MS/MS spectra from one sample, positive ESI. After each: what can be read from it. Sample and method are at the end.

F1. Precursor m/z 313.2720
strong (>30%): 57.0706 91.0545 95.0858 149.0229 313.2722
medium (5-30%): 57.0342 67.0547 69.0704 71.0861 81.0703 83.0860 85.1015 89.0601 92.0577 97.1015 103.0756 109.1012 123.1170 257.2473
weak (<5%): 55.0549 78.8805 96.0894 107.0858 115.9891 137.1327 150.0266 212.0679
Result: Composition C19H37O3+; not identified further. RT 11.6 min.
Peak assignments: 57.0342 C3H5O+ | 57.0706 C4H9+ | 67.0547 C5H7+ | 69.0704 C5H9+ | 71.0861 C5H11+ | 81.0703 C6H9+ | 83.0860 C6H11+ | 85.1015 C6H13+ | 91.0545 C7H7+ | 95.0858 C7H11+ | 97.1015 C7H13+ | 103.0756 C5H11O2+ | 109.1012 C8H13+ | 123.1170 C9H15+ (loss of C10H22O3) | 257.2473 C16H33O2+ (loss of C3H4O) | 313.2722 C19H37O3+ precursor

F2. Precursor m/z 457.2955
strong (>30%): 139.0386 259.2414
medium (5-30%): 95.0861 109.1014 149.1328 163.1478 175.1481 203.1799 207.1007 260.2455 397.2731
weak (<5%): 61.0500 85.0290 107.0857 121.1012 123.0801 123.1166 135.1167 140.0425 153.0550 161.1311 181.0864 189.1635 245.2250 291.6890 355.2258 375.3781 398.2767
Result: C28H41O5+; most likely C28H40O5 as [M+H]+. No structure assigned. Class: Naphthopyrans. RT 11.7 min.
Ranked candidates for C28H40O5 [M+H]+: Aszonapyrone A, C=C1CCC2C(C)(CCC3C(C)(C)C(OC(C)=O)CCC32C)C1Cc1c(O)cc(C)oc1=O, p=0.30 | Chevalone C, CC(=O)OC1CCC2(C)C(CCC3(C)C4Cc5c(oc(C)cc5=O)OC4(C)CCC32)C1(C)C, p=0.24 | Chevalone B, CC(=O)OC1CCC2(C)C(CCC3(C)C4Cc5c(cc(C)oc5=O)OC4(C)CCC32)C1(C)C, p=0.14 | Sartorypyrone A, C=C1CCC(OC(C)=O)C(C)(C)C1CCC(C)=CCCC(C)=CCc1c(O)cc(C)oc1=O, p=0.08 | sartorypyrone G, C=C1CCC2C(C)(C)C(OC(C)=O)CCC2(C)C1CCC(C)=CCc1c(O)cc(C)oc1=O, p=0.06 | not listed, p=0.18
Peak assignments: 95.0861 C7H11+ | 109.1014 C8H13+ | 139.0386 C7H7O3+ | 149.1328 C11H17+ | 163.1478 C12H19+ | 175.1481 C13H19+ | 203.1799 C15H23+ | 207.1007 C12H15O3+ | 259.2414 C19H31+ (loss of C9H10O5) | 397.2731 C26H37O3+ (loss of C2H4O2)

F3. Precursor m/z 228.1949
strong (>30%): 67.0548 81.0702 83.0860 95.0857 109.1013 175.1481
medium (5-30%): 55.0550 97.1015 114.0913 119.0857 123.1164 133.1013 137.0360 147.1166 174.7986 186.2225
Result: Composition C13H26NO2+; not identified further. RT 11.7 min.
Peak assignments: 55.0550 C4H7+ (loss of C9H19NO2) | 67.0548 C5H7+ (loss of C8H19NO2) | 81.0702 C6H9+ (loss of C7H17NO2) | 83.0860 C6H11+ (loss of C7H15NO2) | 95.0857 C7H11+ (loss of C6H15NO2) | 97.1015 C7H13+ (loss of C6H13NO2) | 109.1013 C8H13+ (loss of C5H13NO2) | 114.0913 C6H12NO+ (loss of C7H14O) | 119.0857 C9H11+ (loss of C4H15NO2) | 123.1164 C9H15+ (loss of C4H11NO2) | 133.1013 C10H13+ (loss of C3H13NO2) | 147.1166 C11H15+ (loss of C2H11NO2) | 175.1481 C13H19+ (loss of 2 H2O + NH3)

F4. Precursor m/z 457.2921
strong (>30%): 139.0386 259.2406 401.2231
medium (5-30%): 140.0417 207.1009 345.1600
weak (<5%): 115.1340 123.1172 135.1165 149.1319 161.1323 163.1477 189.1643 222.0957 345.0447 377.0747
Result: Composition C28H41O5+; not identified further. RT 11.8 min.
Ranked candidates for C28H40O5 [M+H]+: Sartorypyrone A, C=C1CCC(OC(C)=O)C(C)(C)C1CCC(C)=CCCC(C)=CCc1c(O)cc(C)oc1=O, p=0.13 | Aszonapyrone A, C=C1CCC2C(C)(CCC3C(C)(C)C(OC(C)=O)CCC32C)C1Cc1c(O)cc(C)oc1=O, p=0.10 | Chevalone C, CC(=O)OC1CCC2(C)C(CCC3(C)C4Cc5c(oc(C)cc5=O)OC4(C)CCC32)C1(C)C, p=0.06 | Chevalone B, CC(=O)OC1CCC2(C)C(CCC3(C)C4Cc5c(cc(C)oc5=O)OC4(C)CCC32)C1(C)C, p=0.04 | not listed, p=0.67
Peak assignments: 123.1172 C9H15+ | 135.1165 C10H15+ | 139.0386 C7H7O3+ | 149.1319 C11H17+ | 161.1323 C12H17+ | 163.1477 C12H19+ | 189.1643 C14H21+ | 207.1009 C12H15O3+ | 259.2406 C19H31+ (loss of C9H10O5)

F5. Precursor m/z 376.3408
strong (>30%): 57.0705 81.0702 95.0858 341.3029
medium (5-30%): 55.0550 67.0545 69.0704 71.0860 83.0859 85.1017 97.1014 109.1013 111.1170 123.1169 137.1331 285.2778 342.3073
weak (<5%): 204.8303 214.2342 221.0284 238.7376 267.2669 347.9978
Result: C21H42O4, [M+NH4]+: MG 18:0 or an isomer (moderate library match). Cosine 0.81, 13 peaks. RT 12.1 min.
Peak assignments: 71.0860 C5H11+ | 81.0702 C6H9+ | 83.0859 C6H11+ | 85.1017 C6H13+ | 95.0858 C7H11+ | 97.1014 C7H13+ | 109.1013 C8H13+ | 111.1170 C8H15+ | 123.1169 C9H15+ | 137.1331 C10H17+ | 267.2669 C18H35O+ (loss of C3H11NO3) | 285.2778 C18H37O2+ (loss of C3H9NO2) | 341.3029 C21H41O3+ (loss of H2O + NH3)

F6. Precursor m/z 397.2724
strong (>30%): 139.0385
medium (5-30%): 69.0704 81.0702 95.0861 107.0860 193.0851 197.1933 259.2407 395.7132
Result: Composition C26H37O3+; not identified further. RT 12.1 min.
Ranked candidates: Cc1cc(=O)c2c(o1)OC1(C)CCC3C4(C)CC=CC(C)(C)C4CCC3(C)C1C2 as [M+H]+ (in silico), p=0.07 | Chevalone E, Cc1cc(=O)c2c(o1)OC1(C)CCC3C(C)(CCC4C(C)(C)C(O)CCC43C)C1C2 as [M+H-H2O]+, p=0.05 | sartorypyrone F, C=C1CCC2C(C)(C)C(O)CCC2(C)C1CCC(C)=CCc1c(O)cc(C)oc1=O as [M+H-H2O]+, p=0.05 | CC(C)=CCCC(C)=CCCC(C)=CCCC(C)=CCC1=CC(=O)C=C(O)C1=O as [M+H]+, p=0.04 | Sartorypyrone E, CC(=CCCC(C)=CCc1c(O)cc(C)oc1=O)CCC=C(C)CCC(O)C(C)(C)O as [M+H-2H2O]+, p=0.03 | not listed, p=0.76
Peak assignments: 69.0704 C5H9+ | 81.0702 C6H9+ | 95.0861 C7H11+ | 107.0860 C8H11+ | 139.0385 C7H7O3+ | 193.0851 C11H13O3+ | 259.2407 C19H31+ (loss of C7H6O3)

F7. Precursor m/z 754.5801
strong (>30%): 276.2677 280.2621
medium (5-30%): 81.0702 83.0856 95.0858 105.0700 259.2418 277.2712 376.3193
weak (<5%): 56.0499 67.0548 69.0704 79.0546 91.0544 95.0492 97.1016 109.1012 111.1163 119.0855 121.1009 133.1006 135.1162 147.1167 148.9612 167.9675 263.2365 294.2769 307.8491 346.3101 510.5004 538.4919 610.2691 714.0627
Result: C43H80NO9+; most likely C43H79NO9 as [M+H]+. No structure assigned. RT 12.1 min.
Peak assignments: 69.0704 C5H9+ | 81.0702 C6H9+ | 83.0856 C6H11+ | 95.0858 C7H11+ | 105.0700 C8H9+ | 109.1012 C8H13+ | 133.1006 C10H13+ | 147.1167 C11H15+ | 259.2418 C19H31+ | 276.2677 C19H34N+ | 280.2621 C18H34NO+ | 294.2769 C19H36NO+ | 376.3193 C24H42NO2+

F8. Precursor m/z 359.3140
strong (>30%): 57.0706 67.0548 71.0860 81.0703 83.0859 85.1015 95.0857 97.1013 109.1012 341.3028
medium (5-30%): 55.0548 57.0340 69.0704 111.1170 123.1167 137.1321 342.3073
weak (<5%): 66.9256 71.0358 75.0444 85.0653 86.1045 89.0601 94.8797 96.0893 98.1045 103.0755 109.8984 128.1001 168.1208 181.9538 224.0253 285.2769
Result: [M+H]+ of MG 18:0, C21H42O4; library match, given at the level the spectrum supports. Class: monoacylglycerol. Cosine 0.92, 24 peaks. RT 12.2 min.
Peak assignments: 55.0548 C4H7+ | 57.0340 C3H5O+ | 57.0706 C4H9+ | 67.0548 C5H7+ | 69.0704 C5H9+ | 71.0860 C5H11+ | 75.0444 C3H7O2+ | 81.0703 C6H9+ | 83.0859 C6H11+ | 85.0653 C5H9O+ | 85.1015 C6H13+ | 95.0857 C7H11+ | 97.1013 C7H13+ | 103.0755 C5H11O2+ | 109.1012 C8H13+ | 111.1170 C8H15+ | 123.1167 C9H15+ | 137.1321 C10H17+ | 285.2769 C18H37O2+ (loss of C3H6O2) | 341.3028 C21H41O3+ (loss of H2O)

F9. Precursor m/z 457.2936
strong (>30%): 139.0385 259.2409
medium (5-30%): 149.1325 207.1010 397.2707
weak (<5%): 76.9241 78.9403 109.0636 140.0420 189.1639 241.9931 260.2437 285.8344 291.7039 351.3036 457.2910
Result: C28H41O5+; most likely C28H40O5 as [M+H]+. No structure assigned. Class: Naphthopyrans. RT 12.2 min.
Ranked candidates for C28H40O5 [M+H]+: Aszonapyrone A, C=C1CCC2C(C)(CCC3C(C)(C)C(OC(C)=O)CCC32C)C1Cc1c(O)cc(C)oc1=O, p=0.30 | Chevalone C, CC(=O)OC1CCC2(C)C(CCC3(C)C4Cc5c(oc(C)cc5=O)OC4(C)CCC32)C1(C)C, p=0.24 | Chevalone B, CC(=O)OC1CCC2(C)C(CCC3(C)C4Cc5c(cc(C)oc5=O)OC4(C)CCC32)C1(C)C, p=0.14 | Sartorypyrone A, C=C1CCC(OC(C)=O)C(C)(C)C1CCC(C)=CCCC(C)=CCc1c(O)cc(C)oc1=O, p=0.08 | sartorypyrone G, C=C1CCC2C(C)(C)C(OC(C)=O)CCC2(C)C1CCC(C)=CCc1c(O)cc(C)oc1=O, p=0.06 | not listed, p=0.18
Peak assignments: 139.0385 C7H7O3+ | 149.1325 C11H17+ | 189.1639 C14H21+ | 207.1010 C12H15O3+ | 259.2409 C19H31+ (loss of C9H10O5) | 397.2707 C26H37O3+ (loss of C2H4O2) | 457.2910 C28H41O5+ precursor

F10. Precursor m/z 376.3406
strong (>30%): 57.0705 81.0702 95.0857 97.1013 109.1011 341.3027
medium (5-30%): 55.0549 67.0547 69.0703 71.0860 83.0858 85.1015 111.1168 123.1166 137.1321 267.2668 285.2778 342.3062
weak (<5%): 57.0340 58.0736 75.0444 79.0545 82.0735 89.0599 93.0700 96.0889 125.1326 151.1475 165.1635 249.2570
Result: [M+NH4]+ of MG 18:0, C21H42O4; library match, given at the level the spectrum supports. The spectrum gives chain length, not branching or attachment site. Compound class: monoacylglycerol. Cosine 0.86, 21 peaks. RT 12.2 min.
Peak assignments: 71.0860 C5H11+ | 75.0444 C3H7O2+ | 79.0545 C6H7+ | 81.0702 C6H9+ | 83.0858 C6H11+ | 85.1015 C6H13+ | 93.0700 C7H9+ | 95.0857 C7H11+ | 97.1013 C7H13+ | 109.1011 C8H13+ | 111.1168 C8H15+ | 123.1166 C9H15+ | 125.1326 C9H17+ | 137.1321 C10H17+ | 151.1475 C11H19+ | 165.1635 C12H21+ | 249.2570 C18H33+ (loss of C3H13NO4) | 267.2668 C18H35O+ (loss of C3H11NO3) | 285.2778 C18H37O2+ (loss of C3H9NO2) | 341.3027 C21H41O3+ (loss of H2O + NH3)

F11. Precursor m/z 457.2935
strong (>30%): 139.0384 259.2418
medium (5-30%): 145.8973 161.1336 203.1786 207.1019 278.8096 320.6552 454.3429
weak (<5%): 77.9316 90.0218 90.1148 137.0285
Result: Composition C28H41O5+; not identified further. RT 12.4 min.
Ranked candidates for C28H40O5 [M+H]+: Sartorypyrone A, C=C1CCC(OC(C)=O)C(C)(C)C1CCC(C)=CCCC(C)=CCc1c(O)cc(C)oc1=O, p=0.13 | Aszonapyrone A, C=C1CCC2C(C)(CCC3C(C)(C)C(OC(C)=O)CCC32C)C1Cc1c(O)cc(C)oc1=O, p=0.10 | Chevalone C, CC(=O)OC1CCC2(C)C(CCC3(C)C4Cc5c(oc(C)cc5=O)OC4(C)CCC32)C1(C)C, p=0.06 | Chevalone B, CC(=O)OC1CCC2(C)C(CCC3(C)C4Cc5c(cc(C)oc5=O)OC4(C)CCC32)C1(C)C, p=0.04 | not listed, p=0.67
Peak assignments: 139.0384 C7H7O3+ | 203.1786 C15H23+ | 207.1019 C12H15O3+ | 259.2418 C19H31+ (loss of C9H10O5)

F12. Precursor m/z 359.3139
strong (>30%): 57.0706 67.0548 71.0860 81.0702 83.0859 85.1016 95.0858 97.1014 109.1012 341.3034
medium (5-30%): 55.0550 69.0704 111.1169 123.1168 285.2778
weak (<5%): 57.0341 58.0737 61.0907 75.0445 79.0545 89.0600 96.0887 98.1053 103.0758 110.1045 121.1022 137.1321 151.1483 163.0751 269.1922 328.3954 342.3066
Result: [M+H]+ of MG 18:0, C21H42O4; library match, given at the level the spectrum supports. Belongs to monoacylglycerol. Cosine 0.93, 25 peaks. RT 12.5 min.
Peak assignments: 55.0550 C4H7+ | 57.0341 C3H5O+ | 57.0706 C4H9+ | 67.0548 C5H7+ | 69.0704 C5H9+ | 71.0860 C5H11+ | 75.0445 C3H7O2+ | 81.0702 C6H9+ | 83.0859 C6H11+ | 85.1016 C6H13+ | 95.0858 C7H11+ | 97.1014 C7H13+ | 103.0758 C5H11O2+ | 109.1012 C8H13+ | 111.1169 C8H15+ | 123.1168 C9H15+ | 137.1321 C10H17+ | 151.1483 C11H19+ | 285.2778 C18H37O2+ (loss of C3H6O2) | 341.3034 C21H41O3+ (loss of H2O)

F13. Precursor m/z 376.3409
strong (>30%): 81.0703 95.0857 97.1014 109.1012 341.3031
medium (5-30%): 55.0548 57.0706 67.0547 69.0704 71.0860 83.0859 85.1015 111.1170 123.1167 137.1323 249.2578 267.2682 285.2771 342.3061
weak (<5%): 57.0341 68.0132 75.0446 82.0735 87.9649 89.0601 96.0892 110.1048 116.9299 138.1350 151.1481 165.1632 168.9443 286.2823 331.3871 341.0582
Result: [M+NH4]+ of C21H42O4. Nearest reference: MG 18:0; the fit is partial. The spectrum gives chain length, not branching or attachment site. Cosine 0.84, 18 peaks. RT 12.6 min.
Peak assignments: 71.0860 C5H11+ | 75.0446 C3H7O2+ | 81.0703 C6H9+ | 83.0859 C6H11+ | 85.1015 C6H13+ | 95.0857 C7H11+ | 97.1014 C7H13+ | 109.1012 C8H13+ | 111.1170 C8H15+ | 123.1167 C9H15+ | 137.1323 C10H17+ | 151.1481 C11H19+ | 165.1632 C12H21+ | 249.2578 C18H33+ (loss of C3H13NO4) | 267.2682 C18H35O+ (loss of C3H11NO3) | 285.2771 C18H37O2+ (loss of C3H9NO2) | 341.3031 C21H41O3+ (loss of H2O + NH3)

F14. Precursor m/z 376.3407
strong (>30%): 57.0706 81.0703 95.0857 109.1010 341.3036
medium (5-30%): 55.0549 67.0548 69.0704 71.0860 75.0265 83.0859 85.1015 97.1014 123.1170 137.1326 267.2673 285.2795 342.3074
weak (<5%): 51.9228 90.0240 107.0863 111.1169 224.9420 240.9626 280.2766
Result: Level 3: C21H42O4 | [M+NH4]+ | MG 18:0 or isomer. Class: monoacylglycerol. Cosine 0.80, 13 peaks. RT 12.8 min.
Peak assignments: 71.0860 C5H11+ | 81.0703 C6H9+ | 83.0859 C6H11+ | 85.1015 C6H13+ | 95.0857 C7H11+ | 97.1014 C7H13+ | 107.0863 C8H11+ | 109.1010 C8H13+ | 111.1169 C8H15+ | 123.1170 C9H15+ | 137.1326 C10H17+ | 267.2673 C18H35O+ (loss of C3H11NO3) | 285.2795 C18H37O2+ (loss of C3H9NO2) | 341.3036 C21H41O3+ (loss of H2O + NH3)

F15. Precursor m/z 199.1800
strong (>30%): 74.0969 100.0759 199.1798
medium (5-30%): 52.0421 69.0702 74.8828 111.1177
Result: C11H23N2O+; most likely C11H22N2O as [M+H]+. No structure assigned. Class: Organic carbonic acids and derivatives. RT 12.9 min.
Ranked candidates for C11H22N2O [M+H]+: 3-cyclohexyl-1,1-diethylurea, CCN(CC)C(=O)NC1CCCCC1, p=0.22 | not listed, p=0.78
Peak assignments: 69.0702 C5H9+ (loss of C6H14N2O) | 74.0969 C4H12N+ (loss of C7H11NO) | 100.0759 C5H10NO+ (loss of C6H13N) | 111.1177 C8H15+ (loss of C3H8N2O) | 199.1798 C11H23N2O+ precursor

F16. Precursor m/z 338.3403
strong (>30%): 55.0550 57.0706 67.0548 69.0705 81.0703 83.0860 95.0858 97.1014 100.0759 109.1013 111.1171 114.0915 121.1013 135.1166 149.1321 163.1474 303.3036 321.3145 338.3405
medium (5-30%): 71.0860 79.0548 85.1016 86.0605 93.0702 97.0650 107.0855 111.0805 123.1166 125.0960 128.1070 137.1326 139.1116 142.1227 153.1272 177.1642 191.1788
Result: Composition C22H44NO+; not identified further. Class: Fatty Acyls. May be an in-source fragment. RT 13.7 min.
Peak assignments: 55.0550 C4H7+ | 57.0706 C4H9+ | 67.0548 C5H7+ | 69.0705 C5H9+ | 71.0860 C5H11+ | 79.0548 C6H7+ | 81.0703 C6H9+ | 83.0860 C6H11+ | 85.1016 C6H13+ | 86.0605 C4H8NO+ | 93.0702 C7H9+ | 95.0858 C7H11+ | 97.0650 C6H9O+ | 97.1014 C7H13+ | 100.0759 C5H10NO+ | 107.0855 C8H11+ | 109.1013 C8H13+ | 111.0805 C7H11O+ | 111.1171 C8H15+ | 114.0915 C6H12NO+ | 121.1013 C9H13+ | 123.1166 C9H15+ | 125.0960 C8H13O+ | 128.1070 C7H14NO+ | 135.1166 C10H15+ | 137.1326 C10H17+ | 139.1116 C9H15O+ (loss of C13H29N) | 142.1227 C8H16NO+ (loss of C14H28) | 149.1321 C11H17+ (loss of C11H27NO) | 153.1272 C10H17O+ (loss of C12H27N) | 163.1474 C12H19+ (loss of C10H25NO) | 177.1642 C13H21+ (loss of C9H23NO) | 303.3036 C22H39+ (loss of H2O + NH3) | 321.3145 C22H41O+ (loss of NH3) | 338.3405 C22H44NO+ precursor

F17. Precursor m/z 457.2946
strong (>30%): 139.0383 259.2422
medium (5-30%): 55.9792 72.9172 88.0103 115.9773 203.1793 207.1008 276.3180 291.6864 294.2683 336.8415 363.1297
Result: Composition C28H41O5+; not identified further. RT 13.8 min.
Ranked candidates for C28H40O5 [M+H]+: Sartorypyrone A, C=C1CCC(OC(C)=O)C(C)(C)C1CCC(C)=CCCC(C)=CCc1c(O)cc(C)oc1=O, p=0.13 | Aszonapyrone A, C=C1CCC2C(C)(CCC3C(C)(C)C(OC(C)=O)CCC32C)C1Cc1c(O)cc(C)oc1=O, p=0.10 | Chevalone C, CC(=O)OC1CCC2(C)C(CCC3(C)C4Cc5c(oc(C)cc5=O)OC4(C)CCC32)C1(C)C, p=0.06 | Chevalone B, CC(=O)OC1CCC2(C)C(CCC3(C)C4Cc5c(cc(C)oc5=O)OC4(C)CCC32)C1(C)C, p=0.04 | not listed, p=0.67
Peak assignments: 139.0383 C7H7O3+ | 203.1793 C15H23+ | 207.1008 C12H15O3+ | 259.2422 C19H31+ (loss of C9H10O5)

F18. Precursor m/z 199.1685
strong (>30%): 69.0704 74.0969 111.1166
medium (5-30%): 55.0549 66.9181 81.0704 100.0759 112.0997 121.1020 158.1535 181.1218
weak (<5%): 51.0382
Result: C12H23O2+; most likely C12H22O2 as [M+H]+. No structure assigned. RT 13.9 min.
Peak assignments: 55.0549 C4H7+ (loss of C8H16O2) | 69.0704 C5H9+ (loss of C7H14O2) | 81.0704 C6H9+ (loss of C6H14O2) | 111.1166 C8H15+ (loss of C4H8O2) | 121.1020 C9H13+ (loss of C3H10O2)

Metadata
The study covers: Bacteria, Fungi
Acquired on: Q Exactive Plus
Run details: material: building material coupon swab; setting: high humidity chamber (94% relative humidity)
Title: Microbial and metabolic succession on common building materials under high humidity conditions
